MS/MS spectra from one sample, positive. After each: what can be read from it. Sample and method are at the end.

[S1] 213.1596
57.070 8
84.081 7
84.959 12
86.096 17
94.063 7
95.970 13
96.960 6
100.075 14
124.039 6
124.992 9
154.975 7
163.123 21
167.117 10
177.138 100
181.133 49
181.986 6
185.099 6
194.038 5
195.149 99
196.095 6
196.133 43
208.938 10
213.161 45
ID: Composition C11H21N2O2+; not identified further. RT = 3.0 min.
Peak formulas, by exact mass: 57.070 C4H9+ | 84.081 C5H10N+ | 86.096 C5H12N+ | 100.075 C5H10NO+ | 163.123 C10H15N2+ | 167.117 C9H15N2O+ | 177.138 C11H17N2+ | 181.133 C10H17N2O+ | 195.149 C11H19N2O+ | 196.133 C11H18NO2+ | 213.161 precursor

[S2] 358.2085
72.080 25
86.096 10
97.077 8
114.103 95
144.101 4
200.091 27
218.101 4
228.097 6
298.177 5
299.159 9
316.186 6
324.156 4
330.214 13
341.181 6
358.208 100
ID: Tentative: 3-[[(2S)-1-(4-carbamimidamidobutylamino)-4-methyl-1-oxopentan-2-yl]carbamoyl]oxirane-2-carboxylic acid (C15H27N5O5, [M+H]+), N(CCCCN=C(N)N)C(=O)C(CC(C)C)NC(=O)C1OC1C(=O)O, or a close isomer. Belongs to Organoheterocyclic compounds > Epoxides. RT = 3.1 min.
Peak formulas, by exact mass: 72.080 C4H10N+ | 86.096 C5H12N+ | 97.077 C5H9N2+ | 114.103 C5H12N3+ | 200.091 C9H14NO4+ | 218.101 C9H16NO5+ | 298.177 C14H24N3O4+ | 299.159 C14H23N2O5+ | 316.186 C14H26N3O5+ | 330.214 C14H28N5O4+ | 341.181 C15H25N4O5+ | 358.208 precursor

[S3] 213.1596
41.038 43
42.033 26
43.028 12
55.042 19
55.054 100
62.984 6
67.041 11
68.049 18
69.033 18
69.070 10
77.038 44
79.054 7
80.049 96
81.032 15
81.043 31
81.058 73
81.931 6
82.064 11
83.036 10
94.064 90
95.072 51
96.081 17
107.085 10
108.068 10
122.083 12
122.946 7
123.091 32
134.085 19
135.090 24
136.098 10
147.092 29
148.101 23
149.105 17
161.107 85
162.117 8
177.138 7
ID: Ion C11H21N2O2+, likely [M+H]+ of C11H20N2O2; structure open. RT = 3.0 min.
Peak formulas, by exact mass: 41.038 C3H5+ | 42.033 C2H4N+ | 55.054 C4H7+ | 68.049 C4H6N+ | 69.033 C4H5O+ | 69.070 C5H9+ | 77.038 C6H5+ | 79.054 C6H7+ | 80.049 C5H6N+ | 82.064 C5H8N+ | 94.064 C6H8N+ | 96.081 C6H10N+ | 107.085 C8H11+ | 122.083 C7H10N2+• | 123.091 C7H11N2+ | 135.090 C8H11N2+ | 147.092 C9H11N2+ | 161.107 C10H13N2+ | 177.138 C11H17N2+

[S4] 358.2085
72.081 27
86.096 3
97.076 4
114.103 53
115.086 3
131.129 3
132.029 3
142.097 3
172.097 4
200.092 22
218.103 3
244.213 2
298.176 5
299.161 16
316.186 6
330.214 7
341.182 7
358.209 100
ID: 3-[[(2S)-1-(4-carbamimidamidobutylamino)-4-methyl-1-oxopentan-2-yl]carbamoyl]oxirane-2-carboxylic acid, C15H27N5O5, [M+H]+, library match (level 2). SMILES CC(C)CC(NC(=O)C1OC1C(=O)O)C(=O)NCCCCN=C(N)N No standard was run, so an isomer is possible. Compound class: Organoheterocyclic compounds > Epoxides. RT = 3.0 min.
Peak formulas, by exact mass: 72.081 C4H10N+ | 86.096 C5H12N+ | 97.076 C5H9N2+ | 114.103 C5H12N3+ | 115.086 C5H11N2O+ | 132.029 C4H6NO4+ | 172.097 C8H14NO3+ | 200.092 C9H14NO4+ | 244.213 C11H26N5O+ | 299.161 C14H23N2O5+ | 316.186 C14H26N3O5+ | 330.214 C14H28N5O4+ | 341.182 C15H25N4O5+ | 358.209 precursor

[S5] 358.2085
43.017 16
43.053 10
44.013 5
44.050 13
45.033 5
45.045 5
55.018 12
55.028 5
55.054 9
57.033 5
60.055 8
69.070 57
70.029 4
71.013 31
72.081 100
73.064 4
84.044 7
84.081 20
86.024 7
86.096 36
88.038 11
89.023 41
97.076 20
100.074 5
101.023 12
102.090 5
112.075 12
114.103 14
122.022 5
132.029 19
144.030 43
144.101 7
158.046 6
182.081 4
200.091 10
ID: Putatively 3-[[(2S)-1-(4-carbamimidamidobutylamino)-4-methyl-1-oxopentan-2-yl]carbamoyl]oxirane-2-carboxylic acid (C15H27N5O5, [M+H]+): CC(C)CC(NC(=O)C1OC1C(=O)O)C(=O)NCCCCN=C(N)N Stereochemistry is not determined. Class: Epoxides. RT = 3.1 min.
Peak formulas, by exact mass: 43.017 C2H3O+ | 44.050 C2H6N+ | 55.018 C3H3O+ | 55.028 C2H3N2+ | 55.054 C4H7+ | 57.033 C3H5O+ | 69.070 C5H9+ | 70.029 C3H4NO+ | 71.013 C3H3O2+ | 72.081 C4H10N+ | 73.064 C4H9O+ | 84.044 C4H6NO+ | 84.081 C5H10N+ | 86.024 C3H4NO2+ | 86.096 C5H12N+ | 89.023 C3H5O3+ | 97.076 C5H9N2+ | 101.023 C4H5O3+ | 112.075 C6H10NO+ | 114.103 C5H12N3+ | 132.029 C4H6NO4+ | 158.046 C7H4N5+ | 182.081 C9H12NO3+ | 200.091 C9H14NO4+

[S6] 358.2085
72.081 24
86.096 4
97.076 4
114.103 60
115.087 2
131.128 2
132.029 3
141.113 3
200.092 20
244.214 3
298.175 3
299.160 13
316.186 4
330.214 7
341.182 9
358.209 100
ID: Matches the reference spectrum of 3-[[(2S)-1-(4-carbamimidamidobutylamino)-4-methyl-1-oxopentan-2-yl]carbamoyl]oxirane-2-carboxylic acid. Formula C15H27N5O5, ion [M+H]+, structure CC(C)CC(NC(=O)C1OC1C(=O)O)C(=O)NCCCCN=C(N)N. Isomers are not excluded. Compound class: Epoxides. RT = 3.0 min.
Peak formulas, by exact mass: 72.081 C4H10N+ | 86.096 C5H12N+ | 97.076 C5H9N2+ | 114.103 C5H12N3+ | 115.087 C5H11N2O+ | 132.029 C4H6NO4+ | 200.092 C9H14NO4+ | 299.160 C14H23N2O5+ | 316.186 C14H26N3O5+ | 330.214 C14H28N5O4+ | 341.182 C15H25N4O5+ | 358.209 precursor

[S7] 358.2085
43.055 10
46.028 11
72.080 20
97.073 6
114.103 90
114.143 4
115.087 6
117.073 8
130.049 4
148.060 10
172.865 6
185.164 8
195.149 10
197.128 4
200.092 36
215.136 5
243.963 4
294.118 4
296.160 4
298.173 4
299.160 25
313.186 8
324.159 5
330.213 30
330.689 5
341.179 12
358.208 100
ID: Level 3: C15H27N5O5 | [M+H]+ | 3-[[(2S)-1-(4-carbamimidamidobutylamino)-4-methyl-1-oxopentan-2-yl]carbamoyl]oxirane-2-carboxylic acid or isomer | CC(C)CC(NC(=O)C1OC1C(=O)O)C(=O)NCCCCN=C(N)N. Belongs to Epoxides. RT = 3.1 min.
Peak formulas, by exact mass: 72.080 C4H10N+ | 115.087 C5H11N2O+ | 200.092 C9H14NO4+ | 299.160 C14H23N2O5+ | 330.213 C14H28N5O4+ | 341.179 C15H25N4O5+ | 358.208 precursor

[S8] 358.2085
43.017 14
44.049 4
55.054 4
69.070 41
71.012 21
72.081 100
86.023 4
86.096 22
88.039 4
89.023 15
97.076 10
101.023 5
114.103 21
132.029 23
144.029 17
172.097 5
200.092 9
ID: Level 2: 3-[[(2S)-1-(4-carbamimidamidobutylamino)-4-methyl-1-oxopentan-2-yl]carbamoyl]oxirane-2-carboxylic acid | C15H27N5O5 | [M+H]+ | CC(C)CC(NC(=O)C1OC1C(=O)O)C(=O)NCCCCN=C(N)N Regioisomers cannot be ruled out by MS2. Belongs to Organoheterocyclic compounds > Epoxides. RT = 3.0 min.
Peak formulas, by exact mass: 43.017 C2H3O+ | 44.049 C2H6N+ | 55.054 C4H7+ | 69.070 C5H9+ | 71.012 C3H3O2+ | 72.081 C4H10N+ | 86.023 C3H4NO2+ | 86.096 C5H12N+ | 88.039 C3H6NO2+ | 89.023 C3H5O3+ | 97.076 C5H9N2+ | 101.023 C4H5O3+ | 114.103 C5H12N3+ | 132.029 C4H6NO4+ | 172.097 C8H14NO3+ | 200.092 C9H14NO4+

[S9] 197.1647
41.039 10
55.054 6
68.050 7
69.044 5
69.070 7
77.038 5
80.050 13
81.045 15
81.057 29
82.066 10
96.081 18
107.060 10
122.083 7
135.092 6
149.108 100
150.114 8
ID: Composition C11H21N2O+; not identified further. RT = 3.0 min.
Peak formulas, by exact mass: 41.039 C3H5+ | 55.054 C4H7+ | 68.050 C4H6N+ | 69.044 C3H5N2+ | 69.070 C5H9+ | 77.038 C6H5+ | 80.050 C5H6N+ | 81.045 C4H5N2+ | 82.066 C5H8N+ | 96.081 C6H10N+ | 107.060 C6H7N2+ | 135.092 C8H11N2+ | 149.108 C9H13N2+

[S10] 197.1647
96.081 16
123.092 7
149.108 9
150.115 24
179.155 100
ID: Composition C11H21N2O+; not identified further. RT = 3.0 min.
Peak formulas, by exact mass: 96.081 C6H10N+ | 123.092 C7H11N2+ | 149.108 C9H13N2+ | 150.115 C9H14N2+• | 179.155 C11H19N2+

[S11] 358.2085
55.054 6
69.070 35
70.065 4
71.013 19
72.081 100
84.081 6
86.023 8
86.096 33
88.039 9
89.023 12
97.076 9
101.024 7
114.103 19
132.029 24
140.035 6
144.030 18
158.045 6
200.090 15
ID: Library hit: 3-[[(2S)-1-(4-carbamimidamidobutylamino)-4-methyl-1-oxopentan-2-yl]carbamoyl]oxirane-2-carboxylic acid; C15H27N5O5; [M+H]+; O=C(O)C1OC1C(=O)NC(CC(C)C)C(=O)NCCCCN=C(N)N. Regioisomers cannot be ruled out by MS2. Belongs to Organoheterocyclic compounds / Epoxides. RT = 3.0 min.
Peak formulas, by exact mass: 55.054 C4H7+ | 69.070 C5H9+ | 70.065 C4H8N+ | 71.013 C3H3O2+ | 72.081 C4H10N+ | 84.081 C5H10N+ | 86.023 C3H4NO2+ | 86.096 C5H12N+ | 88.039 C3H6NO2+ | 89.023 C3H5O3+ | 97.076 C5H9N2+ | 101.024 C4H5O3+ | 114.103 C5H12N3+ | 132.029 C4H6NO4+ | 200.090 C9H14NO4+

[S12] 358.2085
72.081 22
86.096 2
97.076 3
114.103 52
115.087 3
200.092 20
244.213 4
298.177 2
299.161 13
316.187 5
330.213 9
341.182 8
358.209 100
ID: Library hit: 3-[[(2S)-1-(4-carbamimidamidobutylamino)-4-methyl-1-oxopentan-2-yl]carbamoyl]oxirane-2-carboxylic acid; C15H27N5O5; [M+H]+; O=C(O)C1OC1C(=O)NC(CC(C)C)C(=O)NCCCCN=C(N)N. Stereochemistry is not determined. Class: Organoheterocyclic compounds / Epoxides. RT = 3.0 min.
Peak formulas, by exact mass: 72.081 C4H10N+ | 86.096 C5H12N+ | 97.076 C5H9N2+ | 114.103 C5H12N3+ | 115.087 C5H11N2O+ | 200.092 C9H14NO4+ | 244.213 C11H26N5O+ | 299.161 C14H23N2O5+ | 316.187 C14H26N3O5+ | 330.213 C14H28N5O4+ | 341.182 C15H25N4O5+ | 358.209 precursor

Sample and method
Organism or sample type: Aspergillus section Flavi
Mass spectrometer: Agilent Quadrupole Time-of-Flight LC/MS
Preparation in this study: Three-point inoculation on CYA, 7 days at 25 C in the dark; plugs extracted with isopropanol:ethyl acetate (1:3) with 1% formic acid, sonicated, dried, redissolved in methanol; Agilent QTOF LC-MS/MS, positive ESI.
Study design: Twenty-eight Aspergillus section Flavi species, one representative strain each, were grown on CYA agar and extracted to compare their secondary metabolite profiles. LC-MS/MS with molecular networking and in-house dereplication was used to map chemodiversity against taxonomy.
Sample metadata: medium: Czapek yeast agar (CYA); extract: isopropanol:ethyl acetate (1:3) with 1% formic acid; material: agar culture plugs; time: 7 days
Study: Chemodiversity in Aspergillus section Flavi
